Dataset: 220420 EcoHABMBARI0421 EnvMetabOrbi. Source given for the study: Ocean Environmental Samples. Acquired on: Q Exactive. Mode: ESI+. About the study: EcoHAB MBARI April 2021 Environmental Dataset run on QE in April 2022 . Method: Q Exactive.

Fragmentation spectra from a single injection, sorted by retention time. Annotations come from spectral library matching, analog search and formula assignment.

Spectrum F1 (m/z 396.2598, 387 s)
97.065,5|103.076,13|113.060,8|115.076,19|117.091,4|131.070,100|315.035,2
Ion formula probably C18H38NO8+. Confidence 0.65.
Peak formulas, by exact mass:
- 131.070: C6H11O3+
- 115.076: C6H11O2+
- 113.060: C6H9O2+
- 103.076: C5H11O2+
- 97.065: C6H9O+

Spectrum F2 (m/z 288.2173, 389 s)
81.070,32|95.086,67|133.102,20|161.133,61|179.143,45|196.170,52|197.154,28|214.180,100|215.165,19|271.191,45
Composition C15H30NO4+; not identified further. Confidence 0.99.
Peak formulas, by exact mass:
- 271.191: C15H27O4+ loss of NH3
- 215.165: C12H23O3+ loss of C3H7NO
- 214.180: C12H24NO2+ loss of C3H6O2
- 197.154: C12H21O2+ loss of C3H9NO2
- 196.170: C12H22NO+ loss of C3H8O3
- 179.143: C12H19O+
- 161.133: C12H17+
- 133.102: C10H13+
- 95.086: C7H11+
- 81.070: C6H9+

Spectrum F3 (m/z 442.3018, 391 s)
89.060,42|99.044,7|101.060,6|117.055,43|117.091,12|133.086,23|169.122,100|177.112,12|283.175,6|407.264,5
Ion C20H44NO9+, likely [M+NH4]+ of C20H40O9; structure open. Confidence 0.96.
Peak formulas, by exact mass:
- 407.264: C20H39O8+ loss of H2O + NH3
- 283.175: C12H27O7+
- 177.112: C8H17O4+
- 169.122: C10H17O2+
- 133.086: C6H13O3+
- 117.091: C6H13O2+
- 117.055: C5H9O3+
- 101.060: C5H9O2+
- 99.044: C5H7O2+
- 89.060: C4H9O2+

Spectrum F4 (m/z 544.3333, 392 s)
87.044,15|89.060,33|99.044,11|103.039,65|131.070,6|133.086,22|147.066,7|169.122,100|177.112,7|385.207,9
Ion C24H50NO12+, likely [M+NH4]+ of C24H46O12; structure open. Confidence 0.99.
Peak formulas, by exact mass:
- 385.207: C16H33O10+
- 177.112: C8H17O4+
- 169.122: C10H17O2+
- 147.066: C6H11O4+
- 133.086: C6H13O3+
- 131.070: C6H11O3+
- 103.039: C4H7O3+
- 99.044: C5H7O2+
- 89.060: C4H9O2+
- 87.044: C4H7O2+

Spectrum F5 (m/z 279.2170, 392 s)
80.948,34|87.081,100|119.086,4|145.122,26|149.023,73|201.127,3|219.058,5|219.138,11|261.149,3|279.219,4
Ion C14H31O5+, likely [M+H]+ of C14H30O5; structure open. Class: Organooxygen compounds. Confidence 0.91.
Candidates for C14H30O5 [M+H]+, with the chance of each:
- CCOCC(C)OCC(C)OCC(C)OCC(C)O (0.23)
- 2-[2-[2-(2-ethoxypropoxy)propoxy]propoxy]propan-1-ol, CCOC(C)COC(C)COC(C)COC(C)CO (0.03)
- something else (0.74)
Peak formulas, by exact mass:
- 279.219: C14H31O5+ (precursor)
- 145.122: C8H17O2+
- 119.086: C9H11+
- 87.081: C5H11O+

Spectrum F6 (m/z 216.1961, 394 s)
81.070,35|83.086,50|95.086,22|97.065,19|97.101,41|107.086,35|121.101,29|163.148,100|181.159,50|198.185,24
Composition C12H26NO2+; not identified further. Confidence 1.00.
Peak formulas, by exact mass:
- 198.185: C12H24NO+ loss of H2O
- 181.159: C12H21O+ loss of H2O + NH3
- 163.148: C12H19+ loss of 2 H2O + NH3
- 121.101: C9H13+ loss of C3H13NO2
- 107.086: C8H11+
- 97.101: C7H13+
- 97.065: C6H9O+
- 95.086: C7H11+
- 83.086: C6H11+
- 81.070: C6H9+

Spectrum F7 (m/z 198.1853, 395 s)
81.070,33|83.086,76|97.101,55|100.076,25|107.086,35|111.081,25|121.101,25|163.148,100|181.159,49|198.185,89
Level 3: related to the [M+H-H2O]+ ion of 3-hydroxylauric acid, CCCCCCCCCC(O)CC(=O)O, with +HN -O (-0.9840 Da). 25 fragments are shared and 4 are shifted. That gives C12H24NO+. Reads as O replaced by NH (such as acid to amide). Possibly an in-source product of F6.
Peak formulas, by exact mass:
- 198.185: C12H24NO+ (precursor)
- 181.159: C12H21O+ loss of NH3
- 163.148: C12H19+ loss of H2O + NH3
- 121.101: C9H13+ loss of C3H11NO
- 111.081: C7H11O+ loss of C5H13N
- 107.086: C8H11+ loss of C4H13NO
- 100.076: C5H10NO+ loss of C7H14
- 97.101: C7H13+
- 83.086: C6H11+
- 81.070: C6H9+

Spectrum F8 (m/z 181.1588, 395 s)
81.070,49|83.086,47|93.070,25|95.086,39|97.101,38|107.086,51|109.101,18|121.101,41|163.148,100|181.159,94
Composition C12H21O+; not identified further. Confidence 1.00.
Peak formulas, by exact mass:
- 181.159: C12H21O+ (precursor)
- 163.148: C12H19+ loss of H2O
- 121.101: C9H13+ loss of C3H8O
- 109.101: C8H13+ loss of C4H8O
- 107.086: C8H11+ loss of C4H10O
- 97.101: C7H13+ loss of C5H8O
- 95.086: C7H11+ loss of C5H10O
- 93.070: C7H9+ loss of C5H12O
- 83.086: C6H11+ loss of C6H10O
- 81.070: C6H9+

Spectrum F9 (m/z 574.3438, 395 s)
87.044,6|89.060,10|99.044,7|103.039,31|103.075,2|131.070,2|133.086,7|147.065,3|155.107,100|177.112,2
Ion C25H52NO13+, likely [M+NH4]+ of C25H48O13; structure open. Confidence 0.95.
Peak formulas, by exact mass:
- 155.107: C9H15O2+
- 133.086: C6H13O3+
- 103.039: C4H7O3+
- 99.044: C5H7O2+
- 89.060: C4H9O2+
- 87.044: C4H7O2+

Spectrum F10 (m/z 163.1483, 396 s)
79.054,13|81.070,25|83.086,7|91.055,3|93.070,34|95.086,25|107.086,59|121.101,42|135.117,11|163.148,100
Composition C12H19+; not identified further. May be an in-source fragment. Confidence 1.00.
Peak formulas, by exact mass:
- 163.148: C12H19+ (precursor)
- 135.117: C10H15+ loss of C2H4
- 121.101: C9H13+ loss of C3H6
- 107.086: C8H11+ loss of C4H8
- 95.086: C7H11+ loss of C5H8
- 93.070: C7H9+ loss of C5H10
- 91.055: C7H7+ loss of C5H12
- 83.086: C6H11+ loss of C6H8
- 81.070: C6H9+ loss of C6H10
- 79.054: C6H7+ loss of C6H12

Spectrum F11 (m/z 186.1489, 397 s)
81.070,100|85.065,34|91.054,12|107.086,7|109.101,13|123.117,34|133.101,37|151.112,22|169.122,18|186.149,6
Composition C10H20NO2+; not identified further. Confidence 1.00.
Peak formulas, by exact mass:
- 186.149: C10H20NO2+ (precursor)
- 169.122: C10H17O2+ loss of NH3
- 151.112: C10H15O+ loss of H2O + NH3
- 133.101: C10H13+ loss of 2 H2O + NH3
- 123.117: C9H15+ loss of CH5NO2
- 109.101: C8H13+ loss of C2H7NO2
- 107.086: C8H11+ loss of C2H9NO2
- 91.054: C7H7+ loss of C3H13NO2
- 85.065: C5H9O+
- 81.070: C6H9+

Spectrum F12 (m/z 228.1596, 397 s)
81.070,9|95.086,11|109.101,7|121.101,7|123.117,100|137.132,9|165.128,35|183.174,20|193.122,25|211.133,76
Composition C12H22NO3+; not identified further. Confidence 1.00.
Peak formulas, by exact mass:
- 211.133: C12H19O3+ loss of NH3
- 193.122: C12H17O2+ loss of H2O + NH3
- 165.128: C11H17O+ loss of CH5NO2
- 137.132: C10H17+ loss of C2H5NO3
- 123.117: C9H15+
- 121.101: C9H13+
- 109.101: C8H13+
- 95.086: C7H11+
- 81.070: C6H9+

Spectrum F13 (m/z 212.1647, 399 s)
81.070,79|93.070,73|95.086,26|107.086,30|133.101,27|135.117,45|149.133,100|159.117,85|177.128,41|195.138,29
Composition C12H22NO2+; not identified further. Confidence 1.00.
Peak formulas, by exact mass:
- 195.138: C12H19O2+ loss of NH3
- 177.128: C12H17O+ loss of H2O + NH3
- 159.117: C12H15+ loss of 2 H2O + NH3
- 149.133: C11H17+ loss of CH5NO2
- 135.117: C10H15+ loss of C2H7NO2
- 133.101: C10H13+ loss of C2H9NO2
- 107.086: C8H11+
- 95.086: C7H11+
- 93.070: C7H9+
- 81.070: C6H9+

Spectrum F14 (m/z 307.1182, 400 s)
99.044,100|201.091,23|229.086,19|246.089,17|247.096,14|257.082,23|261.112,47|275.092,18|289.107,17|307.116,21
Composition C16H19O6+; not identified further. Confidence 0.99.
Peak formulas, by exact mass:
- 307.116: C16H19O6+ (precursor)
- 289.107: C16H17O5+ loss of H2O
- 275.092: C15H15O5+ loss of CH4O
- 261.112: C15H17O4+ loss of CH2O2
- 257.082: C15H13O4+ loss of CH6O2
- 247.096: C14H15O4+ loss of C2H4O2
- 246.089: C14H14O4+•
- 229.086: C14H13O3+ loss of C2H6O3
- 201.091: C13H13O2+
- 99.044: C5H7O2+

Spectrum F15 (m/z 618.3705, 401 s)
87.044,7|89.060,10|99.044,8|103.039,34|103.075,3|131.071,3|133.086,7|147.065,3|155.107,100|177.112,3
Ion C27H56NO14+, likely [M+NH4]+ of C27H52O14; structure open. Confidence 0.96.
Peak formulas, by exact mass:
- 155.107: C9H15O2+
- 133.086: C6H13O3+
- 103.039: C4H7O3+
- 99.044: C5H7O2+
- 89.060: C4H9O2+
- 87.044: C4H7O2+

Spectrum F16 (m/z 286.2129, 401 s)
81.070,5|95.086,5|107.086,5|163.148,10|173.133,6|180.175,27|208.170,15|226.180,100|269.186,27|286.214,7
Ion C14H28N3O3+, likely [M+H]+ of C14H27N3O3; structure open. Confidence 0.91.
Peak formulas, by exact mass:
- 286.214: C14H28N3O3+ (precursor)
- 269.186: C14H25N2O3+ loss of NH3
- 226.180: C13H24NO2+ loss of CH4N2O
- 208.170: C13H22NO+ loss of CH6N2O2
- 180.175: C12H22N+
- 173.133: C13H17+
- 163.148: C12H19+
- 107.086: C8H11+
- 95.086: C7H11+
- 81.070: C6H9+

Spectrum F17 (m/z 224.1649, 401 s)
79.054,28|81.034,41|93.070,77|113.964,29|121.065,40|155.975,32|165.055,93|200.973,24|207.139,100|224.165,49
Composition C13H22NO2+; not identified further. Confidence 0.98.
Peak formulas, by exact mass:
- 224.165: C13H22NO2+ (precursor)
- 207.139: C13H19O2+ loss of NH3
- 121.065: C8H9O+
- 93.070: C7H9+
- 81.034: C5H5O+
- 79.054: C6H7+

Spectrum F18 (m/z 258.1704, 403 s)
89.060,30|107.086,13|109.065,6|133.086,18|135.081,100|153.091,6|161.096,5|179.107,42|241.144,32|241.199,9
Composition C13H24NO4+; not identified further. Confidence 1.00.
Peak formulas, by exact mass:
- 241.144: C13H21O4+ loss of NH3
- 179.107: C11H15O2+ loss of C2H9NO2
- 161.096: C11H13O+ loss of C2H11NO3
- 153.091: C9H13O2+
- 135.081: C9H11O+
- 133.086: C6H13O3+
- 109.065: C7H9O+
- 107.086: C8H11+
- 89.060: C4H9O2+

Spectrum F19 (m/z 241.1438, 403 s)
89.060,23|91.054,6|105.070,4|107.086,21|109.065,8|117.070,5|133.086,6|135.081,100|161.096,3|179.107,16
Composition C13H21O4+; not identified further. Confidence 1.00.
Peak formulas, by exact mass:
- 179.107: C11H15O2+ loss of C2H6O2
- 135.081: C9H11O+
- 133.086: C6H13O3+
- 117.070: C9H9+
- 109.065: C7H9O+
- 107.086: C8H11+
- 91.054: C7H7+
- 89.060: C4H9O2+

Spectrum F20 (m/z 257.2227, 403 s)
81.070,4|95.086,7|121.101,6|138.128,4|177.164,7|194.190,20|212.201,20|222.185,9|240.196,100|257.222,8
Ion C14H29N2O2+, likely [M+H]+ of C14H28N2O2; structure open. Class: Fatty Acyls. Confidence 0.80.
Candidates, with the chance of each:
- tetradecanediamide, NC(=O)CCCCCCCCCCCCC(N)=O as [M+H]+ (0.44)
- 13-cyanotridecanoic acid, N#CCCCCCCCCCCCCC(=O)O as [M+NH4]+ (0.07)
- something else (0.49)
Peak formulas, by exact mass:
- 257.222: C14H29N2O2+ (precursor)
- 240.196: C14H26NO2+ loss of NH3
- 222.185: C14H24NO+ loss of H2O + NH3
- 212.201: C13H26NO+ loss of CH3NO
- 194.190: C13H24N+ loss of CH5NO2
- 177.164: C13H21+ loss of CH8N2O2
- 121.101: C9H13+
- 95.086: C7H11+
- 81.070: C6H9+

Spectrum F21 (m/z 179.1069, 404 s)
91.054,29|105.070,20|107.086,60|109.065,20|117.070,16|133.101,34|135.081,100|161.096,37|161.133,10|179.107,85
Composition C11H15O2+; not identified further. May be an in-source fragment. Confidence 1.00. Possibly an in-source product of F18.
Peak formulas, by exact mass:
- 179.107: C11H15O2+ (precursor)
- 161.096: C11H13O+ loss of H2O
- 135.081: C9H11O+ loss of C2H4O
- 133.101: C10H13+ loss of CH2O2
- 117.070: C9H9+ loss of C2H6O2
- 109.065: C7H9O+ loss of C4H6O
- 107.086: C8H11+ loss of C3H4O2
- 105.070: C8H9+ loss of C3H6O2
- 91.054: C7H7+ loss of C4H8O2

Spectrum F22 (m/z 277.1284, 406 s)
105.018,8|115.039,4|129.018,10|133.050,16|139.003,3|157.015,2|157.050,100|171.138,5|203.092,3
Level 2: Triethyl citrate | C12H20O7 | [M+H]+ | C(=O)(OCC)C(O)(CC(=O)OCC)CC(=O)OCC No standard was run, so an isomer is possible.
Peak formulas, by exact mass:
- 203.092: C9H15O5+ loss of C3H6O2
- 157.050: C7H9O4+
- 133.050: C5H9O4+
- 129.018: C5H5O4+
- 115.039: C5H7O3+
- 105.018: C3H5O4+

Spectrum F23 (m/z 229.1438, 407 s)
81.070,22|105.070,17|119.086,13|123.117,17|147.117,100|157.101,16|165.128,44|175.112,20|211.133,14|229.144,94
C12H20O4, [M+H]+: FA 12:2;O2 or an isomer (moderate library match). The places of the oxygens and of any double bond are not determined.
Peak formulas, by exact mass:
- 229.144: C12H21O4+ (precursor)
- 175.112: C12H15O+ loss of 3 H2O
- 165.128: C11H17O+ loss of CH2O2 + H2O
- 157.101: C12H13+ loss of H8O4
- 147.117: C11H15+ loss of CH6O4
- 123.117: C9H15+
- 119.086: C9H11+
- 105.070: C8H9+
- 81.070: C6H9+

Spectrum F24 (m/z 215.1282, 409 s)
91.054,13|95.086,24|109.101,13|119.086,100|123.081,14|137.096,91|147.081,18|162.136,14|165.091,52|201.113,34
Ion C11H19O4+, likely [M+H]+ of C11H18O4; structure open. Confidence 0.96.
Candidates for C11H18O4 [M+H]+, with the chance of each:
- 3-cyclohexyl-4-methoxy-4-oxobutanoic acid, COC(=O)C(CC(=O)O)C1CCCCC1 (0.08)
- 2-(cyclohexylmethyl)-3-methoxy-3-oxopropanoic acid, COC(=O)C(CC1CCCCC1)C(=O)O (0.04)
- something else (0.88)
Peak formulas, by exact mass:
- 201.113: C10H17O4+ loss of CH2
- 165.091: C10H13O2+ loss of CH6O2
- 147.081: C10H11O+ loss of CH8O3
- 137.096: C9H13O+ loss of C2H6O3
- 123.081: C8H11O+ loss of C3H8O3
- 119.086: C9H11+ loss of C2H8O4
- 109.101: C8H13+
- 95.086: C7H11+
- 91.054: C7H7+

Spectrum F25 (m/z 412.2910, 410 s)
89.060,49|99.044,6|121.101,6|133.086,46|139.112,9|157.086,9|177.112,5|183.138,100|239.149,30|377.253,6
Ion C19H42NO8+, likely [M+NH4]+ of C19H38O8; structure open. Confidence 0.96.
Peak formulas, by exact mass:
- 377.253: C19H37O7+ loss of H2O + NH3
- 239.149: C10H23O6+
- 183.138: C11H19O2+
- 177.112: C8H17O4+
- 157.086: C8H13O3+
- 139.112: C9H15O+
- 133.086: C6H13O3+
- 121.101: C9H13+
- 99.044: C5H7O2+
- 89.060: C4H9O2+

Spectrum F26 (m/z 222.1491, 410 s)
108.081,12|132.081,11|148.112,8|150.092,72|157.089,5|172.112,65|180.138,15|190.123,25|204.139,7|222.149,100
Composition C13H20NO2+; not identified further. Confidence 0.99.
Peak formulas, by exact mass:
- 222.149: C13H20NO2+ (precursor)
- 204.139: C13H18NO+ loss of H2O
- 190.123: C12H16NO+ loss of CH4O
- 180.138: C11H18NO+ loss of C2H2O
- 172.112: C12H14N+ loss of CH6O2
- 150.092: C9H12NO+ loss of C4H8O
- 148.112: C10H14N+ loss of C3H6O2
- 132.081: C9H10N+ loss of C4H10O2
- 108.081: C7H10N+

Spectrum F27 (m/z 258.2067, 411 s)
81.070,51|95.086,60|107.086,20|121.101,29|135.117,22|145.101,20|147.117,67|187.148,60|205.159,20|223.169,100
Ion C14H28NO3+, likely [M+NH4]+ of C14H24O3; structure open. Confidence 0.97.
Peak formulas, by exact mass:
- 223.169: C14H23O2+ loss of H2O + NH3
- 205.159: C14H21O+ loss of 2 H2O + NH3
- 187.148: C14H19+ loss of H9NO3
- 147.117: C11H15+
- 145.101: C11H13+
- 135.117: C10H15+
- 121.101: C9H13+
- 107.086: C8H11+
- 95.086: C7H11+
- 81.070: C6H9+

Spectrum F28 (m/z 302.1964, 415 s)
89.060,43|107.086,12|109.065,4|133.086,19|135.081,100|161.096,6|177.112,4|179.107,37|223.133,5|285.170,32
Ion C15H28NO5+, likely [M+NH4]+ of C15H24O5; structure open. Confidence 0.99.
Candidates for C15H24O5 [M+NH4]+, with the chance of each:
- 2-[2-[2-[2-(3-methylphenoxy)ethoxy]ethoxy]ethoxy]ethanol, Cc1cccc(OCCOCCOCCOCCO)c1 (0.13)
- 2-[2-[2-[2-(4-methylphenoxy)ethoxy]ethoxy]ethoxy]ethanol, Cc1ccc(OCCOCCOCCOCCO)cc1 (0.11)
- CC1=CC2OCCOCCOCCOCCOC2C=C1 (0.10)
- something else (0.66)
Peak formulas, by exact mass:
- 285.170: C15H25O5+ loss of NH3
- 223.133: C13H19O3+ loss of C2H9NO2
- 161.096: C11H13O+
- 135.081: C9H11O+
- 133.086: C6H13O3+
- 107.086: C8H11+
- 89.060: C4H9O2+

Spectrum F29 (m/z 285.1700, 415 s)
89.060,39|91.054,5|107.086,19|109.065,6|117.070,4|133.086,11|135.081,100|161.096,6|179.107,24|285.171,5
Ion C15H25O5+, likely [M+H]+ of C15H24O5; structure open. Class: Phenol ethers. Confidence 1.00.
Candidates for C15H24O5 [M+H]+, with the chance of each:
- CC1=CC2OCCOCCOCCOCCOC2C=C1 (0.14)
- 2-[2-[2-[2-(3-methylphenoxy)ethoxy]ethoxy]ethoxy]ethanol, Cc1cccc(OCCOCCOCCOCCO)c1 (0.11)
- 2-[2-[2-[2-(4-methylphenoxy)ethoxy]ethoxy]ethoxy]ethanol, Cc1ccc(OCCOCCOCCOCCO)cc1 (0.11)
- something else (0.64)
Peak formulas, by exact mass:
- 285.171: C15H25O5+ (precursor)
- 179.107: C11H15O2+
- 135.081: C9H11O+
- 133.086: C6H13O3+
- 117.070: C9H9+
- 109.065: C7H9O+
- 107.086: C8H11+
- 91.054: C7H7+
- 89.060: C4H9O2+

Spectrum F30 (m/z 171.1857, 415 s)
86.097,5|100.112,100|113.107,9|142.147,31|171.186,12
Ion C10H23N2+, likely [M+H]+ of C10H22N2; structure open. Confidence 0.87.
Candidates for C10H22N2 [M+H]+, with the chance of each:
- N,N,N',N'-tetraethylethene-1,2-diamine, CCN(C=CN(CC)CC)CC (0.17)
- something else (0.83)
Peak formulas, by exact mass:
- 171.186: C10H23N2+ (precursor)
- 113.107: C6H13N2+ loss of C4H10
- 100.112: C6H14N+ loss of C4H9N
- 86.097: C5H12N+ loss of C5H11N

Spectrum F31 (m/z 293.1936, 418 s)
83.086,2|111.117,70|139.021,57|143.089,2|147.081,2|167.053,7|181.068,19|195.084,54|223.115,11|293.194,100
Composition C18H29OS+; not identified further. Confidence 0.99.
Peak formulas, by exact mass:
- 293.194: C18H29OS+ (precursor)
- 223.115: C13H19OS+ loss of C5H10
- 195.084: C11H15OS+ loss of C7H14
- 181.068: C10H13OS+
- 167.053: C9H11OS+
- 139.021: C7H7OS+
- 111.117: C8H15+

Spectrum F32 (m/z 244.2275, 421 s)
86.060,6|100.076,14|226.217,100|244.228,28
Ion C14H30NO2+, likely [M+H]+ of C14H29NO2; structure open. Confidence 0.95.
Peak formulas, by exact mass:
- 244.228: C14H30NO2+ (precursor)
- 226.217: C14H28NO+ loss of H2O
- 100.076: C5H10NO+
- 86.060: C4H8NO+

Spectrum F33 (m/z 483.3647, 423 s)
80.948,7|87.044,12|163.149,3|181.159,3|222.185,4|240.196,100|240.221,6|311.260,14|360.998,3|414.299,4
Composition C23H51N2O8+; not identified further. This ion alone may not settle the call. Confidence 0.97.
Peak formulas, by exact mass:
- 240.196: C14H26NO2+
- 87.044: C4H7O2+

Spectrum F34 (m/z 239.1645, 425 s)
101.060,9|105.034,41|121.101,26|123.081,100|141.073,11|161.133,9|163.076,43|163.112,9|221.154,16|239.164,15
Composition C14H23O3+; not identified further. Confidence 1.00.
Peak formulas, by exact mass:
- 239.164: C14H23O3+ (precursor)
- 221.154: C14H21O2+ loss of H2O
- 163.112: C11H15O+ loss of C3H8O2
- 161.133: C12H17+ loss of C2H6O3
- 123.081: C8H11O+
- 121.101: C9H13+
- 105.034: C7H5O+
- 101.060: C5H9O2+

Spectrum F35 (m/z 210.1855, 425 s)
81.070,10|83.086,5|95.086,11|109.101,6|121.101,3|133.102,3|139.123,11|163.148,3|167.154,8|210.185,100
Composition C13H24NO+; not identified further. Confidence 1.00.
Peak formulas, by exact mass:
- 210.185: C13H24NO+ (precursor)
- 163.148: C12H19+ loss of CH5NO
- 133.102: C10H13+ loss of C3H11NO
- 121.101: C9H13+ loss of C4H11NO
- 109.101: C8H13+
- 95.086: C7H11+
- 83.086: C6H11+
- 81.070: C6H9+

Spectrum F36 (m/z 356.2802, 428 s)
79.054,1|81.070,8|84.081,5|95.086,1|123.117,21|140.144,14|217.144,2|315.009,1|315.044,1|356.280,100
Composition C20H38NO4+; not identified further. Class: Fatty Acyls. Confidence 1.00.
Peak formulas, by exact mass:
- 356.280: C20H38NO4+ (precursor)
- 217.144: C11H21O4+
- 140.144: C9H18N+
- 123.117: C9H15+
- 95.086: C7H11+
- 84.081: C5H10N+
- 81.070: C6H9+
- 79.054: C6H7+

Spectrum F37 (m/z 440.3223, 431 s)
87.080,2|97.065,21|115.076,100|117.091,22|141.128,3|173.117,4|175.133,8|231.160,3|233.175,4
Ion C21H46NO8+, likely [M+NH4]+ of C21H42O8; structure open. Confidence 0.99.
Candidates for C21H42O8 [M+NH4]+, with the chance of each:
- CC(O)COC(C)COC(C)COC(C)COC(C)COC(C)COCC1CO1 (in silico) (0.13)
- something else (0.87)
Peak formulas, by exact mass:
- 175.133: C9H19O3+
- 173.117: C9H17O3+
- 117.091: C6H13O2+
- 115.076: C6H11O2+
- 97.065: C6H9O+

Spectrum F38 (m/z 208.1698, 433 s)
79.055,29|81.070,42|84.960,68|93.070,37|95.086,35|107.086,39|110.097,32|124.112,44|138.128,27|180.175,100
Composition C13H22NO+; not identified further. Confidence 0.99.
Candidates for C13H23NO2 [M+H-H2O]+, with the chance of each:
- 12-cyanododecanoic acid, N#CCCCCCCCCCCCC(=O)O (0.22)
- something else (0.78)
Peak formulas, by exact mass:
- 180.175: C12H22N+ loss of CO
- 138.128: C9H16N+ loss of C4H6O
- 124.112: C8H14N+ loss of C5H8O
- 110.097: C7H12N+ loss of C6H10O
- 107.086: C8H11+
- 95.086: C7H11+
- 93.070: C7H9+
- 81.070: C6H9+
- 79.055: C6H7+
